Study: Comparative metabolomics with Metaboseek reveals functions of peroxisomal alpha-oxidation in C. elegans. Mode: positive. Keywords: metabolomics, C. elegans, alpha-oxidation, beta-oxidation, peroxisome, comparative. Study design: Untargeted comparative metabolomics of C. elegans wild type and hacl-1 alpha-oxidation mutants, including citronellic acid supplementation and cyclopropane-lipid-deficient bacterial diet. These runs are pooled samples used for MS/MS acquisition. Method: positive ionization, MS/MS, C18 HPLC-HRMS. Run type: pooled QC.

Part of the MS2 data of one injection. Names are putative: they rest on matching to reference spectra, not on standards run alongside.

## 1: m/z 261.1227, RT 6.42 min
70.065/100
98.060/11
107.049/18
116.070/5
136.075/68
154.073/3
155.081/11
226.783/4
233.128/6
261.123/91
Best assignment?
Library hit: cyclo(tyrosyl-prolyl); C14H16N2O3; [M+H]+; O=C1NC(Cc2ccc(O)cc2)C(=O)N2CCCC12.
Peak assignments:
  m/z 261.123 precursor
  m/z 233.128 C13H17N2O2+
  m/z 155.081 C7H11N2O2+
  m/z 136.075 C8H10NO+ tyrosine immonium
  m/z 107.049 C7H7O+ hydroxybenzyl
  m/z 98.060 C5H8NO+
  m/z 70.065 C4H8N+ pyrrolinium (proline/pyrrolidine immonium)

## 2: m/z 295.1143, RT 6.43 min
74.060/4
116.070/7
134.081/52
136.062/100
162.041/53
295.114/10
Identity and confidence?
Likely formula C11H14N6O4 ([M+H]+, ion C11H15N6O4+). Confidence 0.99.
Chance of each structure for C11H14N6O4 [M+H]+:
  COC(=O)C(NC(=O)Nc1ncnc2nc[nH]c12)C(C)O (in silico) (21%)
  something else (79%)
Peak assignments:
  m/z 295.114 precursor
  m/z 162.041 C6H4N5O+
  m/z 136.062 C5H6N5+
  m/z 134.081 C5H12NO3+
  m/z 116.070 C5H10NO2+

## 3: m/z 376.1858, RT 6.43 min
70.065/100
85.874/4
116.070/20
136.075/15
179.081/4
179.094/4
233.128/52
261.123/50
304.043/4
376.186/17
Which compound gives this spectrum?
Likely formula C19H25N3O5 ([M+H]+, ion C19H26N3O5+). Confidence 0.97.
Chance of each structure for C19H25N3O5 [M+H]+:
  Pro-Tyr-Pro, O=C(NC(Cc1ccc(O)cc1)C(=O)N1CCCC1C(=O)O)C1CCCN1 (46%)
  Tyr-Pro-Pro, NC(Cc1ccc(O)cc1)C(=O)N1CCCC1C(=O)N1CCCC1C(=O)O (6%)
  something else (48%)
Peak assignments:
  m/z 376.186 precursor
  m/z 261.123 C14H17N2O3+
  m/z 233.128 C13H17N2O2+
  m/z 136.075 C8H10NO+
  m/z 116.070 C5H10NO2+
  m/z 70.065 C4H8N+

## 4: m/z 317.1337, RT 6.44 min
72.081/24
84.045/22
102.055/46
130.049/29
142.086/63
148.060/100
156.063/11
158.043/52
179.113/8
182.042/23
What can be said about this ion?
Likely formula C13H20N2O7 ([M+H]+, ion C13H21N2O7+). Confidence 0.94.
Chance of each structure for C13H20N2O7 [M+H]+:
  CC(=O)C(=O)NC(C(=O)NC(CCC(=O)O)C(=O)O)C(C)C (in silico) (12%)
  something else (88%)
Peak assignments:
  m/z 148.060 C5H10NO4+
  m/z 142.086 C7H12NO2+
  m/z 130.049 C5H8NO3+
  m/z 102.055 C4H8NO2+
  m/z 84.045 C4H6NO+
  m/z 72.081 C4H10N+

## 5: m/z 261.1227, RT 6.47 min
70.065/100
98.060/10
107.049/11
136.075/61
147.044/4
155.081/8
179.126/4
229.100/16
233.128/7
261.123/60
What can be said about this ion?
[M+H]+ of C14H16N2O3. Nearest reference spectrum cyclo(tyrosyl-prolyl), O=C1NC(Cc2ccc(O)cc2)C(=O)N2CCCC12; the fit is partial, so an isomer is as likely. Possibly an in-source product of 3.
Peak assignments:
  m/z 261.123 precursor
  m/z 233.128 C13H17N2O2+
  m/z 155.081 C7H11N2O2+
  m/z 147.044 C9H7O2+
  m/z 136.075 C8H10NO+
  m/z 107.049 C7H7O+
  m/z 98.060 C5H8NO+
  m/z 70.065 C4H8N+

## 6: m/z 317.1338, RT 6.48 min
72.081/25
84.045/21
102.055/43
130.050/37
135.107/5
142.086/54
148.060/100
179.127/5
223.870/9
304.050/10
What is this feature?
Likely formula C13H20N2O7 ([M+H]+, ion C13H21N2O7+). Confidence 0.96.
Chance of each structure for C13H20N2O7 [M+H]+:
  CC(=O)C(=O)NC(C(=O)NC(CCC(=O)O)C(=O)O)C(C)C (in silico) (12%)
  something else (88%)
Peak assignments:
  m/z 148.060 C5H10NO4+
  m/z 142.086 C7H12NO2+
  m/z 130.050 C5H8NO3+
  m/z 102.055 C4H8NO2+
  m/z 84.045 C4H6NO+
  m/z 72.081 C4H10N+

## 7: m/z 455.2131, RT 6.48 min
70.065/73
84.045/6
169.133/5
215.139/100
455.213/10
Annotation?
The ion is C20H31N4O8+. Confidence 0.96.
Peak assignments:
  m/z 455.213 precursor
  m/z 215.139 C10H19N2O3+
  m/z 169.133 C9H17N2O+
  m/z 84.045 C4H6NO+
  m/z 70.065 C4H8N+

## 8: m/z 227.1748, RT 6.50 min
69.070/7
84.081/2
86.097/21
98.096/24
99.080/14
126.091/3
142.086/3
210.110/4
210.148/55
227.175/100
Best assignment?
The ion is C12H23N2O2+. Confidence 0.98.
Peak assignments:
  m/z 227.175 precursor
  m/z 210.148 C12H20NO2+
  m/z 142.086 C7H12NO2+
  m/z 126.091 C7H12NO+
  m/z 99.080 C6H11O+
  m/z 98.096 C6H12N+
  m/z 86.097 C5H12N+
  m/z 84.081 C5H10N+
  m/z 69.070 C5H9+

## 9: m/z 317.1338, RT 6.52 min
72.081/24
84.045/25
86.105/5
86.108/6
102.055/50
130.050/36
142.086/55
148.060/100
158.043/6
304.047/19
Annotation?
Likely formula C13H20N2O7 ([M+H]+, ion C13H21N2O7+). Class: Carboxylic acids and derivatives. Confidence 0.96.
Chance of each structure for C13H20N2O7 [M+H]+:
  CC(=O)C(=O)NC(C(=O)NC(CCC(=O)O)C(=O)O)C(C)C (in silico) (12%)
  something else (88%)
Peak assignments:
  m/z 148.060 C5H10NO4+
  m/z 142.086 C7H12NO2+
  m/z 130.050 C5H8NO3+
  m/z 102.055 C4H8NO2+
  m/z 84.045 C4H6NO+
  m/z 72.081 C4H10N+

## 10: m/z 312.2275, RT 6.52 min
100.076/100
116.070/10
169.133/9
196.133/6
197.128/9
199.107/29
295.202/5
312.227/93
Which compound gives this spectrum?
Best ion formula, uncertain: C16H30N3O3+. Confidence 0.71.
Peak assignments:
  m/z 312.227 precursor
  m/z 295.202 C16H27N2O3+
  m/z 199.107 C9H15N2O3+
  m/z 197.128 C10H17N2O2+
  m/z 196.133 C11H18NO2+
  m/z 169.133 C9H17N2O+
  m/z 116.070 C5H10NO2+
  m/z 100.076 C5H10NO+

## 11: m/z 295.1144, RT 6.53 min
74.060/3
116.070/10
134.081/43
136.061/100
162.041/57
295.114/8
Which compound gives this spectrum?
Likely formula C11H14N6O4 ([M+H]+, ion C11H15N6O4+). Confidence 0.99.
Chance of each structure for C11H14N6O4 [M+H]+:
  COC(=O)C(NC(=O)Nc1ncnc2nc[nH]c12)C(C)O (in silico) (21%)
  something else (79%)
Peak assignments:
  m/z 295.114 precursor
  m/z 162.041 C6H4N5O+
  m/z 136.061 C5H6N5+
  m/z 134.081 C5H12NO3+
  m/z 116.070 C5H10NO2+

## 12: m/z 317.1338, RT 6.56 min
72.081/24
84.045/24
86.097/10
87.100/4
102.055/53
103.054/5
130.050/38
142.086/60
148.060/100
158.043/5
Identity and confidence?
Likely formula C13H20N2O7 ([M+H]+, ion C13H21N2O7+). Confidence 0.97.
Chance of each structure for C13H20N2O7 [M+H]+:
  CC(=O)C(=O)NC(C(=O)NC(CCC(=O)O)C(=O)O)C(C)C (in silico) (12%)
  something else (88%)
Peak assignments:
  m/z 148.060 C5H10NO4+
  m/z 142.086 C7H12NO2+
  m/z 130.050 C5H8NO3+
  m/z 103.054 C8H7+
  m/z 102.055 C4H8NO2+
  m/z 86.097 C5H12N+
  m/z 84.045 C4H6NO+
  m/z 72.081 C4H10N+

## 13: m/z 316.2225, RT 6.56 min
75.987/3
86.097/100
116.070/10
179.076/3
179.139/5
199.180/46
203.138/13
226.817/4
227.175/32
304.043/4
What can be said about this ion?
Likely formula C15H29N3O4 ([M+H]+, ion C15H30N3O4+). Confidence 0.98.
Chance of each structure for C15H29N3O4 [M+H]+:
  Ile-Ile-Ala, CCC(C)C(N)C(=O)NC(C(=O)NC(C)C(=O)O)C(C)CC (9%)
  Leu-Leu-Ala, CC(C)CC(N)C(=O)NC(CC(C)C)C(=O)NC(C)C(=O)O (6%)
  Ile-Leu-Ala, CCC(C)C(N)C(=O)NC(CC(C)C)C(=O)NC(C)C(=O)O (6%)
  Leu-Ile-Ala, CCC(C)C(NC(=O)C(N)CC(C)C)C(=O)NC(C)C(=O)O (5%)
  something else (74%)
Peak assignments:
  m/z 227.175 C12H23N2O2+
  m/z 203.138 C9H19N2O3+
  m/z 199.180 C11H23N2O+
  m/z 179.139 C7H19N2O3+
  m/z 116.070 C5H10NO2+
  m/z 86.097 C5H12N+

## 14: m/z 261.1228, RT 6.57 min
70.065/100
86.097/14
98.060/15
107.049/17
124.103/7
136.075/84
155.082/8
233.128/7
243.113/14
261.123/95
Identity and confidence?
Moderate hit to cyclo(tyrosyl-prolyl), O=C1NC(Cc2ccc(O)cc2)C(=O)N2CCCC12; C14H16N2O3 as [M+H]+. The formula is firmer than the structure.
Peak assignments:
  m/z 261.123 precursor
  m/z 233.128 C13H17N2O2+
  m/z 155.082 C7H11N2O2+
  m/z 136.075 C8H10NO+
  m/z 107.049 C7H7O+
  m/z 98.060 C5H8NO+
  m/z 70.065 C4H8N+

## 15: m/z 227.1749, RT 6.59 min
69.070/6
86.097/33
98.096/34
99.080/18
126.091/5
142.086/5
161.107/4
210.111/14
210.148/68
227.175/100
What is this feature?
The ion is C12H23N2O2+. Confidence 0.98.
Peak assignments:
  m/z 227.175 precursor
  m/z 210.148 C12H20NO2+
  m/z 161.107 C10H13N2+
  m/z 142.086 C7H12NO2+
  m/z 126.091 C7H12NO+
  m/z 99.080 C6H11O+
  m/z 98.096 C6H12N+
  m/z 86.097 C5H12N+
  m/z 69.070 C5H9+

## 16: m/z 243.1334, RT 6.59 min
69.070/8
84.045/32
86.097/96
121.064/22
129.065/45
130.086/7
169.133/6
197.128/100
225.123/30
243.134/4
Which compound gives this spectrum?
Likely formula C11H18N2O4 ([M+H]+, ion C11H19N2O4+). Confidence 0.83.
Chance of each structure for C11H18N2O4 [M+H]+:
  3-(5-butan-2-yl-3,6-dioxopiperazin-2-yl)propanoic acid, CCC(C)C1NC(=O)C(CCC(=O)O)NC1=O (7%)
  PyroglutamylIsoleucine, CCC(C)C(NC(=O)C1CCC(=O)N1)C(=O)O (6%)
  Pyroglutamylleucine, CC(C)CC(NC(=O)C1CCC(=O)N1)C(=O)O (5%)
  something else (82%)
Peak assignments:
  m/z 243.134 precursor
  m/z 225.123 C11H17N2O3+
  m/z 197.128 C10H17N2O2+
  m/z 169.133 C9H17N2O+
  m/z 130.086 C6H12NO2+
  m/z 129.065 C5H9N2O2+
  m/z 121.064 C8H9O+
  m/z 86.097 C5H12N+
  m/z 84.045 C4H6NO+
  m/z 69.070 C5H9+

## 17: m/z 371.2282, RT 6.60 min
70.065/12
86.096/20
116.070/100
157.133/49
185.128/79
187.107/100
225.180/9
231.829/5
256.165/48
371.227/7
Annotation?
Likely formula C17H30N4O5 ([M+H]+, ion C17H31N4O5+). Confidence 0.96.
Chance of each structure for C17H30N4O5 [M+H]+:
  Ala-Leu-Ala-Pro, CC(C)CC(NC(=O)C(C)N)C(=O)NC(C)C(=O)N1CCCC1C(=O)O (15%)
  something else (85%)
Peak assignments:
  m/z 371.227 precursor
  m/z 256.165 C12H22N3O3+
  m/z 187.107 C8H15N2O3+
  m/z 185.128 C9H17N2O2+
  m/z 157.133 C8H17N2O+
  m/z 116.070 C5H10NO2+
  m/z 86.096 C5H12N+
  m/z 70.065 C4H8N+

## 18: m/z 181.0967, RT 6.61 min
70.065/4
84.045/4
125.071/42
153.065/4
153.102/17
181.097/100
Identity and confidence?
The ion is C9H13N2O2+. May be an in-source fragment. Confidence 1.00.
Peak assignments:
  m/z 181.097 precursor
  m/z 153.102 C8H13N2O+
  m/z 153.065 C7H9N2O2+
  m/z 125.071 C6H9N2O+
  m/z 84.045 C4H6NO+
  m/z 70.065 C4H8N+

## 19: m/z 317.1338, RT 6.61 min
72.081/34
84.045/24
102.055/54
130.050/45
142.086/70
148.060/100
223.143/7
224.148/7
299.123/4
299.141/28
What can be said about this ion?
Likely formula C13H20N2O7 ([M+H]+, ion C13H21N2O7+). Confidence 0.97.
Chance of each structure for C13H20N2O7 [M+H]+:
  CC(=O)C(=O)NC(C(=O)NC(CCC(=O)O)C(=O)O)C(C)C (in silico) (12%)
  something else (88%)
Peak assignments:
  m/z 299.123 C13H19N2O6+
  m/z 148.060 C5H10NO4+
  m/z 142.086 C7H12NO2+
  m/z 130.050 C5H8NO3+
  m/z 102.055 C4H8NO2+
  m/z 84.045 C4H6NO+
  m/z 72.081 C4H10N+

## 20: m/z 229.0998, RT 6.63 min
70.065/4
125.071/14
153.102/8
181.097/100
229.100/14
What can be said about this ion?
The ion is C10H17N2O2S+. Confidence 1.00.
Peak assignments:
  m/z 229.100 precursor
  m/z 181.097 C9H13N2O2+
  m/z 153.102 C8H13N2O+
  m/z 125.071 C6H9N2O+

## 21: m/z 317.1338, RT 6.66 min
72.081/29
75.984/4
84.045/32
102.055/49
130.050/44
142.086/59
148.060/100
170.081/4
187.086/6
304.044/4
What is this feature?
Likely formula C13H20N2O7 ([M+H]+, ion C13H21N2O7+). Confidence 0.98.
Chance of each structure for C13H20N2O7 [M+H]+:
  CC(=O)C(=O)NC(C(=O)NC(CCC(=O)O)C(=O)O)C(C)C (in silico) (12%)
  something else (88%)
Peak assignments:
  m/z 187.086 C11H11N2O+
  m/z 148.060 C5H10NO4+
  m/z 142.086 C7H12NO2+
  m/z 130.050 C5H8NO3+
  m/z 102.055 C4H8NO2+
  m/z 84.045 C4H6NO+
  m/z 72.081 C4H10N+

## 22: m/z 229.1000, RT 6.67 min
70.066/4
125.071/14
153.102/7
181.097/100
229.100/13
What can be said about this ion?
The ion is C10H17N2O2S+. Confidence 1.00.
Peak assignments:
  m/z 229.100 precursor
  m/z 181.097 C9H13N2O2+
  m/z 153.102 C8H13N2O+
  m/z 125.071 C6H9N2O+
  m/z 70.066 C4H8N+

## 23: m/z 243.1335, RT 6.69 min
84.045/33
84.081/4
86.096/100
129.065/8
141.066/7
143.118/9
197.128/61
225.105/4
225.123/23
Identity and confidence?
Likely formula C11H18N2O4 ([M+H]+, ion C11H19N2O4+). Confidence 0.83.
Chance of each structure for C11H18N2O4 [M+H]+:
  3-(5-butan-2-yl-3,6-dioxopiperazin-2-yl)propanoic acid, CCC(C)C1NC(=O)C(CCC(=O)O)NC1=O (7%)
  PyroglutamylIsoleucine, CCC(C)C(NC(=O)C1CCC(=O)N1)C(=O)O (6%)
  Pyroglutamylleucine, CC(C)CC(NC(=O)C1CCC(=O)N1)C(=O)O (5%)
  something else (82%)
Peak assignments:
  m/z 225.123 C11H17N2O3+
  m/z 197.128 C10H17N2O2+
  m/z 143.118 C7H15N2O+
  m/z 141.066 C6H9N2O2+
  m/z 129.065 C5H9N2O2+
  m/z 86.096 C5H12N+
  m/z 84.045 C4H6NO+

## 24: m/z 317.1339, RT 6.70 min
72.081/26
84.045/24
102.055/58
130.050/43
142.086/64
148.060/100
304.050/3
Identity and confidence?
Likely formula C13H20N2O7 ([M+H]+, ion C13H21N2O7+). Class: Carboxylic acids and derivatives. Confidence 0.98.
Chance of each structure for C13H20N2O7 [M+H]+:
  CC(=O)C(=O)NC(C(=O)NC(CCC(=O)O)C(=O)O)C(C)C (in silico) (12%)
  something else (88%)
Peak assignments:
  m/z 148.060 C5H10NO4+
  m/z 142.086 C7H12NO2+
  m/z 130.050 C5H8NO3+
  m/z 102.055 C4H8NO2+
  m/z 84.045 C4H6NO+
  m/z 72.081 C4H10N+

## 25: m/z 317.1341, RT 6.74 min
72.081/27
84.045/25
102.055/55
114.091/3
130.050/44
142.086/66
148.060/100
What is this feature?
Likely formula C13H20N2O7 ([M+H]+, ion C13H21N2O7+). Confidence 0.99.
Chance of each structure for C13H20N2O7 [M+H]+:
  CC(=O)C(=O)NC(C(=O)NC(CCC(=O)O)C(=O)O)C(C)C (in silico) (12%)
  something else (88%)
Peak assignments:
  m/z 148.060 C5H10NO4+
  m/z 142.086 C7H12NO2+
  m/z 130.050 C5H8NO3+
  m/z 102.055 C4H8NO2+
  m/z 84.045 C4H6NO+
  m/z 72.081 C4H10N+

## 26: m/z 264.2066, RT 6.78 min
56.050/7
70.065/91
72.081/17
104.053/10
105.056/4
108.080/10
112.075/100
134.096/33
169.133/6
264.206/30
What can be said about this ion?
The ion is C15H26N3O+. Confidence 0.93.
Peak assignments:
  m/z 264.206 precursor
  m/z 169.133 C9H17N2O+
  m/z 134.096 C9H12N+
  m/z 112.075 C6H10NO+
  m/z 108.080 C7H10N+
  m/z 72.081 C4H10N+
  m/z 70.065 C4H8N+
  m/z 56.050 C3H6N+

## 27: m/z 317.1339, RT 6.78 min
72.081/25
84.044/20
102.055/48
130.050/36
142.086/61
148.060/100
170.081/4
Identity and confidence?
Likely formula C13H20N2O7 ([M+H]+, ion C13H21N2O7+). Confidence 0.98.
Chance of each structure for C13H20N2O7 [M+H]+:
  CC(=O)C(=O)NC(C(=O)NC(CCC(=O)O)C(=O)O)C(C)C (in silico) (12%)
  something else (88%)
Peak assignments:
  m/z 170.081 C8H12NO3+
  m/z 148.060 C5H10NO4+
  m/z 142.086 C7H12NO2+
  m/z 130.050 C5H8NO3+
  m/z 102.055 C4H8NO2+
  m/z 84.044 C4H6NO+
  m/z 72.081 C4H10N+

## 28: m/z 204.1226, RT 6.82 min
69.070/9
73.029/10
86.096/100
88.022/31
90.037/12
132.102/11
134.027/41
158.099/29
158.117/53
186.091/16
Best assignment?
The ion is C9H18NO4+. Confidence 1.00.
Peak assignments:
  m/z 158.117 C8H16NO2+
  m/z 132.102 C6H14NO2+
  m/z 86.096 C5H12N+
  m/z 73.029 C3H5O2+
  m/z 69.070 C5H9+

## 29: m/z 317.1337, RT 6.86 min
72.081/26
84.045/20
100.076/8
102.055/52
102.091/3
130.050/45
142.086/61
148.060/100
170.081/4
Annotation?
Likely formula C13H20N2O7 ([M+H]+, ion C13H21N2O7+). Confidence 0.98.
Chance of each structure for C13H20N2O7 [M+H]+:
  CC(=O)C(=O)NC(C(=O)NC(CCC(=O)O)C(=O)O)C(C)C (in silico) (12%)
  something else (88%)
Peak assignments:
  m/z 148.060 C5H10NO4+
  m/z 142.086 C7H12NO2+
  m/z 130.050 C5H8NO3+
  m/z 102.055 C4H8NO2+
  m/z 100.076 C5H10NO+
  m/z 84.045 C4H6NO+
  m/z 72.081 C4H10N+

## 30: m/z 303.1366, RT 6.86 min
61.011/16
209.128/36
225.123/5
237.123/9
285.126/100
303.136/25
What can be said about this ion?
Likely formula C13H22N2O4S ([M+H]+, ion C13H23N2O4S+). Confidence 0.78.
Peak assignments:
  m/z 303.136 precursor
  m/z 285.126 C13H21N2O3S+
  m/z 237.123 C12H17N2O3+
  m/z 225.123 C11H17N2O3+
  m/z 209.128 C11H17N2O2+
  m/z 61.011 C2H5S+
